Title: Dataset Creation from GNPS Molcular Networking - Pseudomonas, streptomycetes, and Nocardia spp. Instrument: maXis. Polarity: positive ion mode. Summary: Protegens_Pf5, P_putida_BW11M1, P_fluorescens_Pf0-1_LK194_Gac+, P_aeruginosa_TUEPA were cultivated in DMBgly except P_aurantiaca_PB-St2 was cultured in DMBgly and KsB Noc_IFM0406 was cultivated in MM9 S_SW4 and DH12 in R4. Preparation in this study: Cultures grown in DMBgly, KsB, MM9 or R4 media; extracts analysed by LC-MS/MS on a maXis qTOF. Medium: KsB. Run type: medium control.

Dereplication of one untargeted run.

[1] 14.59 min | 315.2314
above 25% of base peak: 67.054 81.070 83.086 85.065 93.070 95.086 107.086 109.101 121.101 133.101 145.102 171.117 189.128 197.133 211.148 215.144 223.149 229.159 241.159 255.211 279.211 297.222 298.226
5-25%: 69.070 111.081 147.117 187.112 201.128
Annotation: Ion formula C21H31O2+; adduct and structure open. Estimated probability 0.98.
Assigned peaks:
m/z 67.054 C5H7+
m/z 69.070 C5H9+
m/z 81.070 C6H9+
m/z 83.086 C6H11+
m/z 85.065 C5H9O+
m/z 93.070 C7H9+
m/z 95.086 C7H11+
m/z 107.086 C8H11+
m/z 109.101 C8H13+
m/z 111.081 C7H11O+
m/z 121.101 C9H13+ (C12H18O2 lost)
m/z 133.101 C10H13+ (C11H18O2 lost)
m/z 145.102 C11H13+ (C10H18O2 lost)
m/z 147.117 C11H15+ (C10H16O2 lost)
m/z 171.117 C13H15+ (C8H16O2 lost)
m/z 187.112 C13H15O+ (C8H16O lost)
m/z 189.128 C13H17O+ (C8H14O lost)
m/z 197.133 C15H17+ (C6H14O2 lost)
m/z 201.128 C14H17O+ (C7H14O lost)
m/z 211.148 C16H19+ (C5H12O2 lost)
m/z 215.144 C15H19O+ (C6H12O lost)
m/z 229.159 C16H21O+ (C5H10O lost)
m/z 241.159 C17H21O+ (C4H10O lost)
m/z 255.211 C19H27+ (C2H4O2 lost)
m/z 279.211 C21H27+ (2 H2O lost)
m/z 297.222 C21H29O+ (H2O lost)

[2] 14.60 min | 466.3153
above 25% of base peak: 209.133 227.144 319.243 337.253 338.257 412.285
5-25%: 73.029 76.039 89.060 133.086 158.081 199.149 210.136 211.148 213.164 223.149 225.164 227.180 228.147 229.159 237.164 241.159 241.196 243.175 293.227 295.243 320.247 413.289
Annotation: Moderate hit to glycocholic acid, O=C(CCC(C)C1CCC2C3C(O)CC4CC(O)CCC4(C)C3CC(O)C12C)NCC(=O)O; C26H43NO6 as [M+H]+. The formula is firmer than the structure.
Assigned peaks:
m/z 76.039 C2H6NO2+
m/z 158.081 C7H12NO3+
m/z 199.149 C15H19+
m/z 209.133 C16H17+
m/z 211.148 C16H19+
m/z 213.164 C16H21+
m/z 223.149 C17H19+
m/z 225.164 C17H21+
m/z 227.144 C16H19O+
m/z 229.159 C16H21O+
m/z 237.164 C18H21+
m/z 241.159 C17H21O+
m/z 241.196 C18H25+
m/z 243.175 C17H23O+
m/z 319.243 C24H31+ (C2H13NO6 lost)
m/z 337.253 C24H33O+ (C2H11NO5 lost)
m/z 412.285 C26H38NO3+ (3 H2O lost)

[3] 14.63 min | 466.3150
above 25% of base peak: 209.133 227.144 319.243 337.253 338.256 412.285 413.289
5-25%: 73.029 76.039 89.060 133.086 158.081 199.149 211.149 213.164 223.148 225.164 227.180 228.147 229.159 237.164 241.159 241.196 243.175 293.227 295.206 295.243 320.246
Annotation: Tentative: glycocholic acid (C26H43NO6, [M+H]+), CC(CCC(=O)NCC(=O)O)C1CCC2C3C(O)CC4CC(O)CCC4(C)C3CC(O)C12C, or a close isomer.
Assigned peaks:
m/z 76.039 C2H6NO2+
m/z 158.081 C7H12NO3+
m/z 199.149 C15H19+
m/z 209.133 C16H17+
m/z 211.149 C16H19+
m/z 213.164 C16H21+
m/z 223.148 C17H19+
m/z 225.164 C17H21+
m/z 227.144 C16H19O+
m/z 227.180 C17H23+
m/z 229.159 C16H21O+
m/z 237.164 C18H21+
m/z 241.196 C18H25+
m/z 319.243 C24H31+ (C2H13NO6 lost)
m/z 337.253 C24H33O+ (C2H11NO5 lost)
m/z 412.285 C26H38NO3+ (3 H2O lost)

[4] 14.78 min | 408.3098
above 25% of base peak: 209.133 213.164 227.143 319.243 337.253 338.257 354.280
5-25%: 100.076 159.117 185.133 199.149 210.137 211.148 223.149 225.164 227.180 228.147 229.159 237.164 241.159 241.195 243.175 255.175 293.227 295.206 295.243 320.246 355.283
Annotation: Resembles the [M+H]+ spectrum of glycocholic acid (CC(CCC(=O)NCC(=O)O)C1CCC2C3C(O)CC4CC(O)CCC4(C)C3CC(O)C12C, m/z 466.3163); the precursor differs by -C2H2O2. That gives C24H41NO4 ([M+H]+). The scaffold is a hypothesis.
Assigned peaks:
m/z 100.076 C5H10NO+
m/z 159.117 C12H15+
m/z 185.133 C14H17+
m/z 199.149 C15H19+
m/z 209.133 C16H17+ (C8H25NO4 lost)
m/z 211.148 C16H19+ (C8H23NO4 lost)
m/z 213.164 C16H21+ (C8H21NO4 lost)
m/z 223.149 C17H19+ (C7H23NO4 lost)
m/z 293.227 C22H29+ (C2H13NO4 lost)
m/z 295.206 C21H27O+ (C3H15NO3 lost)
m/z 295.243 C22H31+ (C2H11NO4 lost)
m/z 319.243 C24H31+ (H11NO4 lost)
m/z 337.253 C24H33O+ (H9NO3 lost)
m/z 354.280 C24H36NO+ (3 H2O lost)

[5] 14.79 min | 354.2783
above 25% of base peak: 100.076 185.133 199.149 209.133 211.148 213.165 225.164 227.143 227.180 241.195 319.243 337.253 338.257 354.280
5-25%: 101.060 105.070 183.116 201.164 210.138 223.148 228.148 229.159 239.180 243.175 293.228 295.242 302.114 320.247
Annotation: Tentative composition C24H36NO+. Estimated probability 0.69.
Assigned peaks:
m/z 100.076 C5H10NO+
m/z 105.070 C8H9+
m/z 183.116 C14H15+ (C10H21NO lost)
m/z 185.133 C14H17+ (C10H19NO lost)
m/z 199.149 C15H19+ (C9H17NO lost)
m/z 201.164 C15H21+ (C9H15NO lost)
m/z 209.133 C16H17+ (C8H19NO lost)
m/z 211.148 C16H19+ (C8H17NO lost)
m/z 213.165 C16H21+ (C8H15NO lost)
m/z 223.148 C17H19+ (C7H17NO lost)
m/z 225.164 C17H21+ (C7H15NO lost)
m/z 227.143 C16H19O+ (C8H17N lost)
m/z 227.180 C17H23+ (C7H13NO lost)
m/z 229.159 C16H21O+ (C8H15N lost)
m/z 239.180 C18H23+ (C6H13NO lost)
m/z 241.195 C18H25+ (C6H11NO lost)
m/z 243.175 C17H23O+ (C7H13N lost)
m/z 293.228 C22H29+ (C2H7NO lost)
m/z 295.242 C22H31+ (C2H5NO lost)
m/z 319.243 C24H31+ (H2O + NH3 lost)
m/z 337.253 C24H33O+ (NH3 lost)
m/z 354.280 C24H36NO+ (precursor)

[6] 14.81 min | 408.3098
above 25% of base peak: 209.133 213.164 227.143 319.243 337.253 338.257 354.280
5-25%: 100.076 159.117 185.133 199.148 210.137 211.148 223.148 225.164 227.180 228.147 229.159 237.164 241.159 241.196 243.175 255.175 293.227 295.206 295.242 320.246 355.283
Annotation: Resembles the [M+H]+ spectrum of glycocholic acid (CC(CCC(=O)NCC(=O)O)C1CCC2C3C(O)CC4CC(O)CCC4(C)C3CC(O)C12C, m/z 466.3163); the precursor differs by -C2H2O2. Ion C24H42NO4+, neutral C24H41NO4. The scaffold is a hypothesis.
Assigned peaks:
m/z 100.076 C5H10NO+
m/z 159.117 C12H15+
m/z 185.133 C14H17+
m/z 199.148 C15H19+
m/z 209.133 C16H17+ (C8H25NO4 lost)
m/z 211.148 C16H19+ (C8H23NO4 lost)
m/z 213.164 C16H21+ (C8H21NO4 lost)
m/z 223.148 C17H19+ (C7H23NO4 lost)
m/z 293.227 C22H29+ (C2H13NO4 lost)
m/z 295.206 C21H27O+ (C3H15NO3 lost)
m/z 295.242 C22H31+ (C2H11NO4 lost)
m/z 319.243 C24H31+ (H11NO4 lost)
m/z 337.253 C24H33O+ (H9NO3 lost)
m/z 354.280 C24H36NO+ (3 H2O lost)

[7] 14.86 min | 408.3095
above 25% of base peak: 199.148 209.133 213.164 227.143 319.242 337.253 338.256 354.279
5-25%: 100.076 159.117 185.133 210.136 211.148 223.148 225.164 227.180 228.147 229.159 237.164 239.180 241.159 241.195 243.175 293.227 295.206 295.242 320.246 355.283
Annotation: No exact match. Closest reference: glycocholic acid, CC(CCC(=O)NCC(=O)O)C1CCC2C3C(O)CC4CC(O)CCC4(C)C3CC(O)C12C ([M+H]+ 466.3163), shifted by -58.0055 (-C2H2O2). Likely C24H41NO4, observed as [M+H]+. Treat the relationship as a lead only.
Assigned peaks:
m/z 100.076 C5H10NO+
m/z 159.117 C12H15+
m/z 185.133 C14H17+
m/z 199.148 C15H19+
m/z 209.133 C16H17+ (C8H25NO4 lost)
m/z 211.148 C16H19+ (C8H23NO4 lost)
m/z 213.164 C16H21+ (C8H21NO4 lost)
m/z 223.148 C17H19+ (C7H23NO4 lost)
m/z 293.227 C22H29+ (C2H13NO4 lost)
m/z 295.206 C21H27O+ (C3H15NO3 lost)
m/z 295.242 C22H31+ (C2H11NO4 lost)
m/z 319.242 C24H31+ (H11NO4 lost)
m/z 337.253 C24H33O+ (H9NO3 lost)
m/z 354.279 C24H36NO+ (3 H2O lost)

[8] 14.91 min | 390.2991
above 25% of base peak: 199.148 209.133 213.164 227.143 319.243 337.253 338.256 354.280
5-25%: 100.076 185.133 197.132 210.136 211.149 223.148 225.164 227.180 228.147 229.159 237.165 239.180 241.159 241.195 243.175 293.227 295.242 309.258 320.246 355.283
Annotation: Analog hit: glycocholic acid | CC(CCC(=O)NCC(=O)O)C1CCC2C3C(O)CC4CC(O)CCC4(C)C3CC(O)C12C | [M+H-H2O]+ | delta -58.0055 | -C2H2O2. That gives C24H40NO3+. The link is tentative.
Assigned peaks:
m/z 100.076 C5H10NO+
m/z 185.133 C14H17+
m/z 197.132 C15H17+ (C9H23NO3 lost)
m/z 199.148 C15H19+ (C9H21NO3 lost)
m/z 209.133 C16H17+ (C8H23NO3 lost)
m/z 211.149 C16H19+ (C8H21NO3 lost)
m/z 213.164 C16H21+ (C8H19NO3 lost)
m/z 227.180 C17H23+ (C7H17NO3 lost)
m/z 229.159 C16H21O+ (C8H19NO2 lost)
m/z 241.195 C18H25+ (C6H15NO3 lost)
m/z 243.175 C17H23O+ (C7H17NO2 lost)
m/z 293.227 C22H29+ (C2H11NO3 lost)
m/z 295.242 C22H31+ (C2H9NO3 lost)
m/z 309.258 C23H33+ (CH7NO3 lost)
m/z 319.243 C24H31+ (H9NO3 lost)
m/z 337.253 C24H33O+ (2 H2O + NH3 lost)
m/z 354.280 C24H36NO+ (2 H2O lost)

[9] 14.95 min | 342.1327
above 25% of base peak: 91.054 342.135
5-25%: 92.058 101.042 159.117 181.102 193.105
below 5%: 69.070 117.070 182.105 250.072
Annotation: Level 4: C19H19NO5 | [M+H]+.
Assigned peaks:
m/z 91.054 C7H7+
m/z 159.117 C12H15+ (C7H5NO5 lost)
m/z 181.102 C14H13+ (C5H7NO5 lost)
m/z 250.072 C12H12NO5+ (C7H8 lost)
m/z 342.135 C19H20NO5+ (precursor)

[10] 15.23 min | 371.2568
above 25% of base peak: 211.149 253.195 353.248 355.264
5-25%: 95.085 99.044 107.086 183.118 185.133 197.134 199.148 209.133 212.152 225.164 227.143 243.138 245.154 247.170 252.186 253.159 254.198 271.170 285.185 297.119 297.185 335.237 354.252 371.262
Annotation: Ion formula C24H35O3+; adduct and structure open. Estimated probability 1.00.
Assigned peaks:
m/z 95.085 C7H11+
m/z 99.044 C5H7O2+
m/z 107.086 C8H11+
m/z 183.118 C14H15+ (C10H20O3 lost)
m/z 185.133 C14H17+ (C10H18O3 lost)
m/z 197.134 C15H17+ (C9H18O3 lost)
m/z 199.148 C15H19+ (C9H16O3 lost)
m/z 209.133 C16H17+ (C8H18O3 lost)
m/z 211.149 C16H19+ (C8H16O3 lost)
m/z 225.164 C17H21+ (C7H14O3 lost)
m/z 227.143 C16H19O+ (C8H16O2 lost)
m/z 243.138 C16H19O2+ (C8H16O lost)
m/z 245.154 C16H21O2+ (C8H14O lost)
m/z 247.170 C16H23O2+ (C8H12O lost)
m/z 253.159 C18H21O+ (C6H14O2 lost)
m/z 253.195 C19H25+ (C5H10O3 lost)
m/z 271.170 C18H23O2+ (C6H12O lost)
m/z 285.185 C19H25O2+ (C5H10O lost)
m/z 297.185 C20H25O2+ (C4H10O lost)
m/z 335.237 C24H31O+ (2 H2O lost)
m/z 353.248 C24H33O2+ (H2O lost)
m/z 371.262 C24H35O3+ (precursor)

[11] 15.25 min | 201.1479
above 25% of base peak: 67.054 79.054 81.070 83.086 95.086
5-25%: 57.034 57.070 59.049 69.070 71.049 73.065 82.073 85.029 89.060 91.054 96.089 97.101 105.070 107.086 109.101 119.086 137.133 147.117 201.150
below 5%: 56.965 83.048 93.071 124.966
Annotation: C11H21O3+; most likely C11H20O3 as [M+H]+. No structure assigned. Estimated probability 0.99.
Assigned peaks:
m/z 57.034 C3H5O+ (C8H16O2 lost)
m/z 57.070 C4H9+ (C7H12O3 lost)
m/z 59.049 C3H7O+ (C8H14O2 lost)
m/z 67.054 C5H7+ (C6H14O3 lost)
m/z 69.070 C5H9+ (C6H12O3 lost)
m/z 71.049 C4H7O+ (C7H14O2 lost)
m/z 73.065 C4H9O+ (C7H12O2 lost)
m/z 79.054 C6H7+ (C5H14O3 lost)
m/z 81.070 C6H9+ (C5H12O3 lost)
m/z 83.048 C5H7O+ (C6H14O2 lost)
m/z 83.086 C6H11+ (C5H10O3 lost)
m/z 85.029 C4H5O2+ (C7H16O lost)
m/z 91.054 C7H7+ (C4H14O3 lost)
m/z 93.071 C7H9+ (C4H12O3 lost)
m/z 95.086 C7H11+ (C4H10O3 lost)
m/z 97.101 C7H13+ (C4H8O3 lost)
m/z 105.070 C8H9+ (C3H12O3 lost)
m/z 107.086 C8H11+ (C3H10O3 lost)
m/z 109.101 C8H13+ (C3H8O3 lost)
m/z 119.086 C9H11+ (C2H10O3 lost)
m/z 137.133 C10H17+ (CH2O2 + H2O lost)
m/z 147.117 C11H15+ (3 H2O lost)
m/z 201.150 C11H21O3+ (precursor)

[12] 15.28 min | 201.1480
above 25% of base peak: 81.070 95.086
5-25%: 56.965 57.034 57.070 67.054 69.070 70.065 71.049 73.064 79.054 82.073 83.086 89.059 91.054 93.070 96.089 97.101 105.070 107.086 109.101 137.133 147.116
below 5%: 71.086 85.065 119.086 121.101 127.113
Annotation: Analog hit: Brassylic acid | O=C(O)CCCCCCCCCCCC(=O)O | [M+H-H2O]+ | delta -26.0157 | -C2H2. That gives C11H21O3+. The formula is firmer than the structure.
Assigned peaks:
m/z 57.034 C3H5O+ (C8H16O2 lost)
m/z 57.070 C4H9+ (C7H12O3 lost)
m/z 67.054 C5H7+ (C6H14O3 lost)
m/z 69.070 C5H9+ (C6H12O3 lost)
m/z 71.049 C4H7O+ (C7H14O2 lost)
m/z 71.086 C5H11+ (C6H10O3 lost)
m/z 73.064 C4H9O+ (C7H12O2 lost)
m/z 79.054 C6H7+ (C5H14O3 lost)
m/z 81.070 C6H9+ (C5H12O3 lost)
m/z 83.086 C6H11+ (C5H10O3 lost)
m/z 85.065 C5H9O+ (C6H12O2 lost)
m/z 91.054 C7H7+ (C4H14O3 lost)
m/z 93.070 C7H9+ (C4H12O3 lost)
m/z 95.086 C7H11+ (C4H10O3 lost)
m/z 97.101 C7H13+ (C4H8O3 lost)
m/z 105.070 C8H9+ (C3H12O3 lost)
m/z 107.086 C8H11+ (C3H10O3 lost)
m/z 109.101 C8H13+ (C3H8O3 lost)
m/z 119.086 C9H11+ (C2H10O3 lost)
m/z 121.101 C9H13+ (C2H8O3 lost)
m/z 137.133 C10H17+ (CH2O2 + H2O lost)

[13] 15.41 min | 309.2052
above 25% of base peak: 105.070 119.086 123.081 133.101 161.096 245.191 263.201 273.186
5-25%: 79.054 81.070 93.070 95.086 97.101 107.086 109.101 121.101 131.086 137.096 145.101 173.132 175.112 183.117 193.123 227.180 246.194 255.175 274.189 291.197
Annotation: Ion formula C18H29O4+; adduct and structure open. Estimated probability 1.00.
Assigned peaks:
m/z 79.054 C6H7+
m/z 81.070 C6H9+
m/z 93.070 C7H9+
m/z 95.086 C7H11+
m/z 97.101 C7H13+
m/z 105.070 C8H9+
m/z 107.086 C8H11+
m/z 109.101 C8H13+
m/z 119.086 C9H11+ (C9H18O4 lost)
m/z 121.101 C9H13+ (C9H16O4 lost)
m/z 123.081 C8H11O+ (C10H18O3 lost)
m/z 131.086 C10H11+ (C8H18O4 lost)
m/z 133.101 C10H13+ (C8H16O4 lost)
m/z 137.096 C9H13O+ (C9H16O3 lost)
m/z 145.101 C11H13+ (C7H16O4 lost)
m/z 161.096 C11H13O+ (C7H16O3 lost)
m/z 173.132 C13H17+ (C5H12O4 lost)
m/z 175.112 C12H15O+ (C6H14O3 lost)
m/z 193.123 C12H17O2+ (C6H12O2 lost)
m/z 227.180 C17H23+ (CH6O4 lost)
m/z 245.191 C17H25O+ (CH2O2 + H2O lost)
m/z 255.175 C18H23O+ (3 H2O lost)
m/z 263.201 C17H27O2+ (CH2O2 lost)
m/z 273.186 C18H25O2+ (2 H2O lost)
m/z 291.197 C18H27O3+ (H2O lost)

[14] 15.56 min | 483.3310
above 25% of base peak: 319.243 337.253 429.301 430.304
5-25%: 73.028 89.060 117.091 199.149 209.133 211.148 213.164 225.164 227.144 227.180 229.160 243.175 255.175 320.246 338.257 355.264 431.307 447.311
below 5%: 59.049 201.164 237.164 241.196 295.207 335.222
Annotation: C27H47O7+; most likely C27H46O7 as [M+H]+. No structure assigned. Estimated probability 0.96.
Possible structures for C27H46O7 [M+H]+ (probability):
0.15 CC(CCC(=O)OCC(O)CO)C1CCC2C3C(O)CC4CC(O)CCC4(C)C3CC(O)C12C (in silico)
0.05 CC(CCC(=O)OC(CO)CO)C1CCC2C3C(O)CC4CC(O)CCC4(C)C3CC(O)C12C (in silico)
0.80 not listed
Assigned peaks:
m/z 59.049 C3H7O+
m/z 73.028 C3H5O2+
m/z 117.091 C6H13O2+
m/z 199.149 C15H19+
m/z 201.164 C15H21+
m/z 209.133 C16H17+
m/z 211.148 C16H19+
m/z 213.164 C16H21+
m/z 225.164 C17H21+
m/z 227.144 C16H19O+
m/z 227.180 C17H23+
m/z 229.160 C16H21O+
m/z 237.164 C18H21+
m/z 241.196 C18H25+
m/z 243.175 C17H23O+
m/z 255.175 C18H23O+
m/z 319.243 C24H31+ (C3H16O7 lost)
m/z 335.222 C20H31O4+ (C7H16O3 lost)
m/z 337.253 C24H33O+ (C3H14O6 lost)
m/z 355.264 C24H35O2+ (C3H12O5 lost)
m/z 429.301 C27H41O4+ (3 H2O lost)
m/z 447.311 C27H43O5+ (2 H2O lost)

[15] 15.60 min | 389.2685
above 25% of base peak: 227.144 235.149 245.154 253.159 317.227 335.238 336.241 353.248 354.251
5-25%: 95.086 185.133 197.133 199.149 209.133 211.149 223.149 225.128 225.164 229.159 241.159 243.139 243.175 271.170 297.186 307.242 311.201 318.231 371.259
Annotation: Ion formula C24H37O4+; adduct and structure open. Likely class: Steroids and steroid derivatives. May be an in-source fragment. Estimated probability 1.00.
Assigned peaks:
m/z 95.086 C7H11+
m/z 185.133 C14H17+
m/z 197.133 C15H17+ (C9H20O4 lost)
m/z 199.149 C15H19+ (C9H18O4 lost)
m/z 209.133 C16H17+ (C8H20O4 lost)
m/z 211.149 C16H19+ (C8H18O4 lost)
m/z 225.164 C17H21+ (C7H16O4 lost)
m/z 227.144 C16H19O+ (C8H18O3 lost)
m/z 229.159 C16H21O+ (C8H16O3 lost)
m/z 241.159 C17H21O+ (C7H16O3 lost)
m/z 243.139 C16H19O2+ (C8H18O2 lost)
m/z 243.175 C17H23O+ (C7H14O3 lost)
m/z 245.154 C16H21O2+ (C8H16O2 lost)
m/z 271.170 C18H23O2+ (C6H14O2 lost)
m/z 307.242 C23H31+ (CH6O4 lost)
m/z 311.201 C21H27O2+ (C3H10O2 lost)
m/z 317.227 C24H29+ (H8O4 lost)
m/z 335.238 C24H31O+ (3 H2O lost)
m/z 353.248 C24H33O2+ (2 H2O lost)
m/z 371.259 C24H35O3+ (H2O lost)

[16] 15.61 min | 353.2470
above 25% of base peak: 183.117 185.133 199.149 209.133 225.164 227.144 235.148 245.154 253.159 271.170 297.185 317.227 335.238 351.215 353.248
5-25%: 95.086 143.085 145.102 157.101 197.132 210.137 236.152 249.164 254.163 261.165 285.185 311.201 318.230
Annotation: Ion formula C24H33O2+; adduct and structure open. Likely class: Steroids and steroid derivatives. May be an in-source fragment. Estimated probability 1.00.
Assigned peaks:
m/z 95.086 C7H11+
m/z 143.085 C11H11+
m/z 145.102 C11H13+
m/z 157.101 C12H13+ (C12H20O2 lost)
m/z 183.117 C14H15+ (C10H18O2 lost)
m/z 185.133 C14H17+ (C10H16O2 lost)
m/z 197.132 C15H17+ (C9H16O2 lost)
m/z 199.149 C15H19+ (C9H14O2 lost)
m/z 209.133 C16H17+ (C8H16O2 lost)
m/z 225.164 C17H21+ (C7H12O2 lost)
m/z 227.144 C16H19O+ (C8H14O lost)
m/z 235.148 C18H19+ (C6H14O2 lost)
m/z 245.154 C16H21O2+ (C8H12 lost)
m/z 249.164 C19H21+ (C5H12O2 lost)
m/z 253.159 C18H21O+ (C6H12O lost)
m/z 271.170 C18H23O2+ (C6H10 lost)
m/z 285.185 C19H25O2+ (C5H8 lost)
m/z 297.185 C20H25O2+ (C4H8 lost)
m/z 311.201 C21H27O2+ (C3H6 lost)
m/z 317.227 C24H29+ (2 H2O lost)
m/z 335.238 C24H31O+ (H2O lost)
m/z 353.248 C24H33O2+ (precursor)

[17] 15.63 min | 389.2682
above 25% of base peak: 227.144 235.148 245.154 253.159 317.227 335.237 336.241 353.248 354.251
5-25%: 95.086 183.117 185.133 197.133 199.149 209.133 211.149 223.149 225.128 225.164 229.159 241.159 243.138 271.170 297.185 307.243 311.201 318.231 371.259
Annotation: Ion formula C24H37O4+; adduct and structure open. May be an in-source fragment. Estimated probability 1.00.
Assigned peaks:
m/z 95.086 C7H11+
m/z 183.117 C14H15+
m/z 185.133 C14H17+
m/z 197.133 C15H17+ (C9H20O4 lost)
m/z 199.149 C15H19+ (C9H18O4 lost)
m/z 209.133 C16H17+ (C8H20O4 lost)
m/z 211.149 C16H19+ (C8H18O4 lost)
m/z 225.164 C17H21+ (C7H16O4 lost)
m/z 227.144 C16H19O+ (C8H18O3 lost)
m/z 229.159 C16H21O+ (C8H16O3 lost)
m/z 241.159 C17H21O+ (C7H16O3 lost)
m/z 243.138 C16H19O2+ (C8H18O2 lost)
m/z 245.154 C16H21O2+ (C8H16O2 lost)
m/z 271.170 C18H23O2+ (C6H14O2 lost)
m/z 307.243 C23H31+ (CH6O4 lost)
m/z 311.201 C21H27O2+ (C3H10O2 lost)
m/z 317.227 C24H29+ (H8O4 lost)
m/z 335.237 C24H31O+ (3 H2O lost)
m/z 353.248 C24H33O2+ (2 H2O lost)
m/z 371.259 C24H35O3+ (H2O lost)

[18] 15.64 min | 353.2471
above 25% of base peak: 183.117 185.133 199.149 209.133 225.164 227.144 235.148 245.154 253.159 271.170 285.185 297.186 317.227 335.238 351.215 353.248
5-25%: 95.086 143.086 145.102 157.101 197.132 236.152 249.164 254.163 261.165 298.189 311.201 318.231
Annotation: Ion formula C24H33O2+; adduct and structure open. May be an in-source fragment. Estimated probability 1.00.
Assigned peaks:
m/z 95.086 C7H11+
m/z 143.086 C11H11+
m/z 145.102 C11H13+
m/z 157.101 C12H13+ (C12H20O2 lost)
m/z 183.117 C14H15+ (C10H18O2 lost)
m/z 185.133 C14H17+ (C10H16O2 lost)
m/z 197.132 C15H17+ (C9H16O2 lost)
m/z 199.149 C15H19+ (C9H14O2 lost)
m/z 209.133 C16H17+ (C8H16O2 lost)
m/z 225.164 C17H21+ (C7H12O2 lost)
m/z 227.144 C16H19O+ (C8H14O lost)
m/z 235.148 C18H19+ (C6H14O2 lost)
m/z 245.154 C16H21O2+ (C8H12 lost)
m/z 249.164 C19H21+ (C5H12O2 lost)
m/z 253.159 C18H21O+ (C6H12O lost)
m/z 271.170 C18H23O2+ (C6H10 lost)
m/z 285.185 C19H25O2+ (C5H8 lost)
m/z 297.186 C20H25O2+ (C4H8 lost)
m/z 311.201 C21H27O2+ (C3H6 lost)
m/z 317.227 C24H29+ (2 H2O lost)
m/z 335.238 C24H31O+ (H2O lost)
m/z 353.248 C24H33O2+ (precursor)

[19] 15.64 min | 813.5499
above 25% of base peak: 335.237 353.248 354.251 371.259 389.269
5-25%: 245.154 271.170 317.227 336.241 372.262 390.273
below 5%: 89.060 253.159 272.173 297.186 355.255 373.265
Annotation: Ion formula C48H77O10+; adduct and structure open. Likely class: Steroids and steroid derivatives. Estimated probability 1.00.
Assigned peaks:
m/z 245.154 C16H21O2+
m/z 271.170 C18H23O2+
m/z 317.227 C24H29+
m/z 335.237 C24H31O+
m/z 353.248 C24H33O2+
m/z 371.259 C24H35O3+
m/z 389.269 C24H37O4+

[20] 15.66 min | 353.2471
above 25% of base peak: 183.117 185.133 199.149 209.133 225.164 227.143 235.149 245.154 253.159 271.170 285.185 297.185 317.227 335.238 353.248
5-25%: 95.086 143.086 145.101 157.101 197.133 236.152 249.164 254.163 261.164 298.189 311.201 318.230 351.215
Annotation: Ion formula C24H33O2+; adduct and structure open. Likely class: Steroids and steroid derivatives. May be an in-source fragment. Estimated probability 1.00.
Assigned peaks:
m/z 95.086 C7H11+
m/z 143.086 C11H11+
m/z 145.101 C11H13+
m/z 157.101 C12H13+ (C12H20O2 lost)
m/z 183.117 C14H15+ (C10H18O2 lost)
m/z 185.133 C14H17+ (C10H16O2 lost)
m/z 197.133 C15H17+ (C9H16O2 lost)
m/z 199.149 C15H19+ (C9H14O2 lost)
m/z 209.133 C16H17+ (C8H16O2 lost)
m/z 225.164 C17H21+ (C7H12O2 lost)
m/z 227.143 C16H19O+ (C8H14O lost)
m/z 235.149 C18H19+ (C6H14O2 lost)
m/z 245.154 C16H21O2+ (C8H12 lost)
m/z 249.164 C19H21+ (C5H12O2 lost)
m/z 253.159 C18H21O+ (C6H12O lost)
m/z 271.170 C18H23O2+ (C6H10 lost)
m/z 285.185 C19H25O2+ (C5H8 lost)
m/z 297.185 C20H25O2+ (C4H8 lost)
m/z 311.201 C21H27O2+ (C3H6 lost)
m/z 317.227 C24H29+ (2 H2O lost)
m/z 335.238 C24H31O+ (H2O lost)
m/z 353.248 C24H33O2+ (precursor)

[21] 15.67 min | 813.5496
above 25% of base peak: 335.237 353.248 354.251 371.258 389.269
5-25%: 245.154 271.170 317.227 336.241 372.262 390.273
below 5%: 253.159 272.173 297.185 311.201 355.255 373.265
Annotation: Ion formula C48H77O10+; adduct and structure open. Likely class: Steroids and steroid derivatives. Estimated probability 1.00.
Assigned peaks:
m/z 245.154 C16H21O2+
m/z 271.170 C18H23O2+
m/z 317.227 C24H29+
m/z 335.237 C24H31O+
m/z 353.248 C24H33O2+
m/z 371.258 C24H35O3+
m/z 389.269 C24H37O4+

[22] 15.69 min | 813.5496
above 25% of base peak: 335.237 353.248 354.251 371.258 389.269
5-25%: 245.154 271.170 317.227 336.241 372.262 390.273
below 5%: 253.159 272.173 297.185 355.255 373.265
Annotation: Ion formula C48H77O10+; adduct and structure open. Estimated probability 1.00.
Assigned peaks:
m/z 245.154 C16H21O2+
m/z 271.170 C18H23O2+
m/z 317.227 C24H29+
m/z 335.237 C24H31O+
m/z 353.248 C24H33O2+
m/z 371.258 C24H35O3+
m/z 389.269 C24H37O4+
